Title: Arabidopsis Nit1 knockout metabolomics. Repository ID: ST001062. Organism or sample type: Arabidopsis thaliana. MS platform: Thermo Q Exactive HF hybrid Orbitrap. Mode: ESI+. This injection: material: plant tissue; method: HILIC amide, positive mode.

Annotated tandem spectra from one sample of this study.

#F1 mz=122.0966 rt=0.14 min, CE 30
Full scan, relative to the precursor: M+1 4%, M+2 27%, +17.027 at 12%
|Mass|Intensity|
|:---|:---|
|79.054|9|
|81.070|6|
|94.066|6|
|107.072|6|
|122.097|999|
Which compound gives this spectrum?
Main product ions: 94.066 C6H8N+, 81.070 C6H9+, 79.054 C6H7+. The ion is C8H12N+.

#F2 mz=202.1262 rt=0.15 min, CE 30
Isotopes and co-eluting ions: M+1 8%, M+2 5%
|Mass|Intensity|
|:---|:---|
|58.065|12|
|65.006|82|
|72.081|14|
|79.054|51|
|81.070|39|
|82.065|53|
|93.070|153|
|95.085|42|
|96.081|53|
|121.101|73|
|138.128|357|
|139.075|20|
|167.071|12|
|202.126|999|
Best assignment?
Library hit: 9-methanesulfinylnonanenitrile; C10H19NOS; [M+H]+; CS(=O)CCCCCCCCC#N.

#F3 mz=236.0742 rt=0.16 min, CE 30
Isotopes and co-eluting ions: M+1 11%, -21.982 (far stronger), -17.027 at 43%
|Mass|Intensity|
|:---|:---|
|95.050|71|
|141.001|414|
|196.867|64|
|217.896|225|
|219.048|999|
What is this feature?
Fragments: 219.048 C12H11O2S+, 141.001 C6H5O2S+. [M+NH4]+ of C12H10O2S: Diphenylsulfone, O=S(=O)(c1ccccc1)c1ccccc1.
Candidates for C12H10O2S [M+NH4]+, with the chance of each: Diphenylsulfone, O=S(=O)(c1ccccc1)c1ccccc1 (94%) | other (6%)

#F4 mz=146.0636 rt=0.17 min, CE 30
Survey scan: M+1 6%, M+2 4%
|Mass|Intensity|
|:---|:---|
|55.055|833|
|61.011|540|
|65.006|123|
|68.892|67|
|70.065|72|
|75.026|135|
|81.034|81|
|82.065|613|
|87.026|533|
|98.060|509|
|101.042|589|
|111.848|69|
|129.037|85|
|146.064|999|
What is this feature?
The ion is C6H12NOS+.

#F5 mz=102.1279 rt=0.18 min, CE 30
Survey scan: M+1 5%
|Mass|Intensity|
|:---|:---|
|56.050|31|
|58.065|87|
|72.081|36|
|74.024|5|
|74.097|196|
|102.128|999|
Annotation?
Peaks explained: 74.097 C4H12N+, 72.081 C4H10N+, 58.065 C3H8N+. Ion C6H16N+, likely [M+H]+ of C6H15N; structure open.
Candidates for C6H15N [M+H]+, with the chance of each: Triethylamine, CCN(CC)CC (45%) | other (55%)

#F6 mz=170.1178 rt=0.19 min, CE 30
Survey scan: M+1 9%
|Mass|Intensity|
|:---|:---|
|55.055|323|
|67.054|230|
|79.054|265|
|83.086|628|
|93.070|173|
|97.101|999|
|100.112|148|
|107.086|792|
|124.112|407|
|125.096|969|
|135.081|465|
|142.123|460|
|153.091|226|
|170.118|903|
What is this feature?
The ion is C9H16NO2+.

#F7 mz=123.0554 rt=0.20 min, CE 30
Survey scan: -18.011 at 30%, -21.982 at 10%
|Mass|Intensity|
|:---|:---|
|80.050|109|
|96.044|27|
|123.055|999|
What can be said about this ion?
[M+H]+ of C6H6N2O: Nicotinamide, NC(=O)c1cccnc1.
Candidates for C6H6N2O [M+H]+, with the chance of each: Nicotinamide, NC(=O)c1cccnc1 (91%) | other (9%)

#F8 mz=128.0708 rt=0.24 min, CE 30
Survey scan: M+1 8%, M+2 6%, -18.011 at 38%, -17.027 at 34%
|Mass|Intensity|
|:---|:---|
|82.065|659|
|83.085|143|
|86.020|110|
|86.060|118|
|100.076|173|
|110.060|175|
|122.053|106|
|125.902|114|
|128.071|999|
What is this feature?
Fragments: 110.060 C6H8NO+, 82.065 C5H8N+. The ion is C6H10NO2+.

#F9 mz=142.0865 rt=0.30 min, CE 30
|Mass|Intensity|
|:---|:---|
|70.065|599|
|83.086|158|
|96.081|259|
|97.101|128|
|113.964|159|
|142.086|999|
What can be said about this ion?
The ion is C7H12NO2+.

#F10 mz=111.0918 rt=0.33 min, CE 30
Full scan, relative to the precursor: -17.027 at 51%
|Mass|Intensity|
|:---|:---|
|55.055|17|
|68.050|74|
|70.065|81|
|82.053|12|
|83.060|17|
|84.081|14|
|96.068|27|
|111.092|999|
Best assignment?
Fragment formulas: 84.081 C5H10N+, 83.060 C4H7N2+, 70.065 C4H8N+, 68.050 C4H6N+, 55.055 C4H7+. The ion is C6H11N2+.

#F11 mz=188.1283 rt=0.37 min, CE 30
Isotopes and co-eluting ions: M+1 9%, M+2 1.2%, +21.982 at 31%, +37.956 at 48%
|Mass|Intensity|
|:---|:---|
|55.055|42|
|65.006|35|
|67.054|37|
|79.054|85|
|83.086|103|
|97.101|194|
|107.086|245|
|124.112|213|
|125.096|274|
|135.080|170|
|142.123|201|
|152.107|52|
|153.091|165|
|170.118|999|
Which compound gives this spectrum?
Assigned ions: 170.118 C9H16NO2+, 125.096 C8H13O+. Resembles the [M+H]+ spectrum of Azelaic acid (O=C(O)CCCCCCCC(=O)O, m/z 189.1121); the precursor differs by +HN -O. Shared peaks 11, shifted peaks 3. That gives C9H17NO3 ([M+H]+). The link is tentative.

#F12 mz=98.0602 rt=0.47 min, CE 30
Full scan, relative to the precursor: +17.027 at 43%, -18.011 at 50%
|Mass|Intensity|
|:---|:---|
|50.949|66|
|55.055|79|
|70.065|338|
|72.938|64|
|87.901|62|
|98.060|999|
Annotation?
Fragments: 70.065 C4H8N+, 55.055 C4H7+. The ion is C5H8NO+. Possibly formed in the source.

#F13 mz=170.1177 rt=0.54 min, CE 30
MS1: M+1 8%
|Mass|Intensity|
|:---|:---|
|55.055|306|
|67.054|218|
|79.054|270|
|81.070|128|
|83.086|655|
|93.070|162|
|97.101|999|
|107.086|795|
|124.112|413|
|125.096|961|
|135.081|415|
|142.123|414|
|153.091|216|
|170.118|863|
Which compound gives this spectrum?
Fragment formulas: 125.096 C8H13O+, 97.101 C7H13+. The ion is C9H16NO2+.

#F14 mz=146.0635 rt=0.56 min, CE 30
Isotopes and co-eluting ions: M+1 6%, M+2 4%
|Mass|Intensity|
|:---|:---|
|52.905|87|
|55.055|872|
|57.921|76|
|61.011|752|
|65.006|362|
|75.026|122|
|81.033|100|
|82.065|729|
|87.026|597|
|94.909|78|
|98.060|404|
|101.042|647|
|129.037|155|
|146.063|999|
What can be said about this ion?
The ion is C6H12NOS+.

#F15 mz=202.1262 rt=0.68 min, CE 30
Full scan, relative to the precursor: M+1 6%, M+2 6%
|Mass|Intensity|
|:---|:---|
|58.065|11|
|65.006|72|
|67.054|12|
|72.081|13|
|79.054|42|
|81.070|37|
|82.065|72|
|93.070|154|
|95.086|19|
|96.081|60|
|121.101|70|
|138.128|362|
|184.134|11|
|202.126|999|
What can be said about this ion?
Level 2: 9-methanesulfinylnonanenitrile | C10H19NOS | [M+H]+ | CS(=O)CCCCCCCCC#N A positional isomer or stereoisomer could give the same spectrum.

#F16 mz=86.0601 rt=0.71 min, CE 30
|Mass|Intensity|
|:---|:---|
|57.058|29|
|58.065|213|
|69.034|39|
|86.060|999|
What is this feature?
The ion is C4H8NO+.

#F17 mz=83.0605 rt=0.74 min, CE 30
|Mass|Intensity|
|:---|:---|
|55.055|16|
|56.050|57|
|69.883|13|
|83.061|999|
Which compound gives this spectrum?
Ion C4H7N2+, likely [M+H]+ of C4H6N2; structure open.
Candidates for C4H6N2 [M+H]+, with the chance of each: Fomepizole, Cc1cn[nH]c1 (18%) | 1-Methylimidazole, Cn1ccnc1 (5%) | 2-Methylimidazole, Cc1ncc[nH]1 (5%) | other (72%)

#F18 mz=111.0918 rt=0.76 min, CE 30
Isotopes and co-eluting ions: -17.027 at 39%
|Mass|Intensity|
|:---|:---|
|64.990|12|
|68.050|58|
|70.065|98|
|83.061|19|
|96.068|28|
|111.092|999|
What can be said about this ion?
The ion is C6H11N2+.

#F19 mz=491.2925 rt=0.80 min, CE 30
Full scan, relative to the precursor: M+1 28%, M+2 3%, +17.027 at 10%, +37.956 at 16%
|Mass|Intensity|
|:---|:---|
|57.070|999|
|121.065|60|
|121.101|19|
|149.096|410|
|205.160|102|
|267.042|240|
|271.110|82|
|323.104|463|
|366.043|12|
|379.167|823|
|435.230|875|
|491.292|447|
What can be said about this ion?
Fragments: 435.230 C24H36O5P+, 379.167 C20H28O5P+, 323.104 C16H20O5P+, 57.070 C4H9+. Ion C28H44O5P+, likely [M+H]+ of C28H43O5P; structure open.

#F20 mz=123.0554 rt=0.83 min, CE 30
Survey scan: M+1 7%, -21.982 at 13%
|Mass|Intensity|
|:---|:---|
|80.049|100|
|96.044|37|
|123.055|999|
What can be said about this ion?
[M+H]+ of C6H6N2O: Nicotinamide, NC(=O)c1cccnc1.
Candidates for C6H6N2O [M+H]+, with the chance of each: Nicotinamide, NC(=O)c1cccnc1 (93%) | Isonicotinamide, NC(=O)c1ccncc1 (4%) | other (3%)

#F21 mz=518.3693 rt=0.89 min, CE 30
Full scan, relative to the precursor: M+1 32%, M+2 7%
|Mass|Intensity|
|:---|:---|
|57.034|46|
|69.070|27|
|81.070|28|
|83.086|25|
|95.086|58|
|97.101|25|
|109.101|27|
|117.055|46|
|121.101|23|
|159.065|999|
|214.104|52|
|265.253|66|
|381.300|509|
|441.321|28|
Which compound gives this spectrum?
The ion is C27H52NO8+.

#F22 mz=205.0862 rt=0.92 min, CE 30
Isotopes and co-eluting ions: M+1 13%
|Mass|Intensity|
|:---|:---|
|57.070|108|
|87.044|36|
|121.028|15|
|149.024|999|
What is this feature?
Fragments: 149.024 C8H5O3+, 57.070 C4H9+. The ion is C12H13O3+.
Candidates for C12H14O4 [M+H-H2O]+, with the chance of each: Diethyl phthalate, CCOC(=O)c1ccccc1C(=O)OCC (30%) | Monobutyl phthalate, CCCCOC(=O)c1ccccc1C(=O)O (5%) | other (65%)

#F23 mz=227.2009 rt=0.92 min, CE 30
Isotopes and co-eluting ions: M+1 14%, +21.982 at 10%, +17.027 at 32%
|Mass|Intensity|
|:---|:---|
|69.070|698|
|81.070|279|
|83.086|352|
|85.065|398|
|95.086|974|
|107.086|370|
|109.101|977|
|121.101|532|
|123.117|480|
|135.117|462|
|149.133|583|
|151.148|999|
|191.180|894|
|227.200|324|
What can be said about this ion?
Ion C14H27O2+, likely [M+H]+ of C14H26O2; structure open.

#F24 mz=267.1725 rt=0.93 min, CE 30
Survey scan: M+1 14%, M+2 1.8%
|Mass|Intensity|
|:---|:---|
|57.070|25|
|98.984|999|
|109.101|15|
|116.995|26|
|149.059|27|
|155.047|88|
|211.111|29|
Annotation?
Main product ions: 155.047 C4H12O4P+, 98.984 H4O4P+. [M+H]+ of C12H27O4P: Tributyl phosphate, CCCCOP(=O)(OCCCC)OCCCC.
Candidates for C12H27O4P [M+H]+, with the chance of each: Tributyl phosphate, CCCCOP(=O)(OCCCC)OCCCC (91%) | other (9%)

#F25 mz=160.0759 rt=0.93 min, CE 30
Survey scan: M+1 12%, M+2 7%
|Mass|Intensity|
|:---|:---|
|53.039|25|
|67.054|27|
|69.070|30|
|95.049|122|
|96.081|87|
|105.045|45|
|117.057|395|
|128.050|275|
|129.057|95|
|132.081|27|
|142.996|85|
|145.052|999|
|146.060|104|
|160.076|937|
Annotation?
The ion is C10H10NO+.

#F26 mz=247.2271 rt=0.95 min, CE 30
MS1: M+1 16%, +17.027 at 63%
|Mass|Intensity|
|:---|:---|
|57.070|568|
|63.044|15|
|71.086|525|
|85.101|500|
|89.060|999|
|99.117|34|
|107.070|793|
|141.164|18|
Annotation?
The ion is C14H31O3+.

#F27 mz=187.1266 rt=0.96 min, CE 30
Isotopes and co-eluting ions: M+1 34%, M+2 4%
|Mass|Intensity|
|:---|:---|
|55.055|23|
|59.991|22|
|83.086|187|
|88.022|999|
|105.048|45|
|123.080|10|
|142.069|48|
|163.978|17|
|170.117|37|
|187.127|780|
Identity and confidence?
Unknown.

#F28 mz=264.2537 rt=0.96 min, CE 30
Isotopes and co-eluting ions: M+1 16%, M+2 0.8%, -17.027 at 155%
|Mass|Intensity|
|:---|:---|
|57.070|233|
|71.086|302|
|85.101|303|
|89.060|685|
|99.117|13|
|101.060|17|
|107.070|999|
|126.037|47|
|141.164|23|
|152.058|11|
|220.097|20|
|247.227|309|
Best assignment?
Ion C14H34NO3+, likely [M+NH4]+ of C14H30O3; structure open.
Candidates for C14H30O3 [M+NH4]+, with the chance of each: 2-(2-decoxyethoxy)ethanol, CCCCCCCCCCOCCOCCO (24%) | 2-[2-(8-methylnonoxy)ethoxy]ethanol, CC(C)CCCCCCCOCCOCCO (8%) | 2-[2-(7-methylnonoxy)ethoxy]ethanol, CCC(C)CCCCCCOCCOCCO (4%) | other (64%)

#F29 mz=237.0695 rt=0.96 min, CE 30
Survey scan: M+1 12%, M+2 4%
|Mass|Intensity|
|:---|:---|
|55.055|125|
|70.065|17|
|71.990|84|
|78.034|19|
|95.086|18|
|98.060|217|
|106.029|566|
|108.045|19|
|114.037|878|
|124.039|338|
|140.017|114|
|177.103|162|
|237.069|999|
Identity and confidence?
Ion C11H13N2O2S+, likely [M+H]+ of C11H12N2O2S; structure open.
Candidates for C11H12N2O2S [M+H]+, with the chance of each: O=C(OC(=S)N1CCCC1)c1cccnc1 (in silico) (14%) | O=C(OCCCCN=C=S)c1cccnc1 (in silico) (4%) | O=C([O-])c1ccc[n+](CCCCN=C=S)c1 (in silico) (3%) | other (79%)

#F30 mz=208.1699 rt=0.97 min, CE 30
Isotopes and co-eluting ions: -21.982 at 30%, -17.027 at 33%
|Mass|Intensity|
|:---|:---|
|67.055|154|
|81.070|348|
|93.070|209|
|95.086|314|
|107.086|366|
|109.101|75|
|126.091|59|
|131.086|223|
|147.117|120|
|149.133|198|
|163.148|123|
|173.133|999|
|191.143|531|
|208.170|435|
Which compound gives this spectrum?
The ion is C13H22NO+.

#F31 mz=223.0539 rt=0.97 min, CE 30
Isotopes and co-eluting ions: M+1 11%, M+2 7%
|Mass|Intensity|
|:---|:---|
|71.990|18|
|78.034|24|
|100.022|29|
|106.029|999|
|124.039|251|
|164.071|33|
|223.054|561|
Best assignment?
Peaks explained: 124.039 C6H6NO2+, 106.029 C6H4NO+. Ion C10H11N2O2S+, likely [M+H]+ of C10H10N2O2S; structure open. Likely class: Pyridines and derivatives.
Candidates for C10H10N2O2S [M+H]+, with the chance of each: 3-thiocyanatopropyl pyridine-3-carboxylate, N#CSCCCOC(=O)c1cccnc1 (21%) | O=C(OCCCN=C=S)c1cccnc1 (in silico) (15%) | other (64%)

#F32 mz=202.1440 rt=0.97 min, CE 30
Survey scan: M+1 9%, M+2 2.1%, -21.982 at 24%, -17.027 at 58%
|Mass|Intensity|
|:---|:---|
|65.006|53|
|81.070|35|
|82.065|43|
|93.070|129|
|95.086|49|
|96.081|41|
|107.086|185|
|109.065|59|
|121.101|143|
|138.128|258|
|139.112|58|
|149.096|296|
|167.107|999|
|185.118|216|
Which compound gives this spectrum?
The ion is C10H20NO3+. Likely class: Lactones.

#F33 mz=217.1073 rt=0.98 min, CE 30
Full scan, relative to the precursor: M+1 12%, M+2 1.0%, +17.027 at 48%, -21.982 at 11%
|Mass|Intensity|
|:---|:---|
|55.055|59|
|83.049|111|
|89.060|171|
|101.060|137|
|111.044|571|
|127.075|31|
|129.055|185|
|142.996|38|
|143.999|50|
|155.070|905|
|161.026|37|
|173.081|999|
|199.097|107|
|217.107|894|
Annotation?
The ion is C10H17O5+.
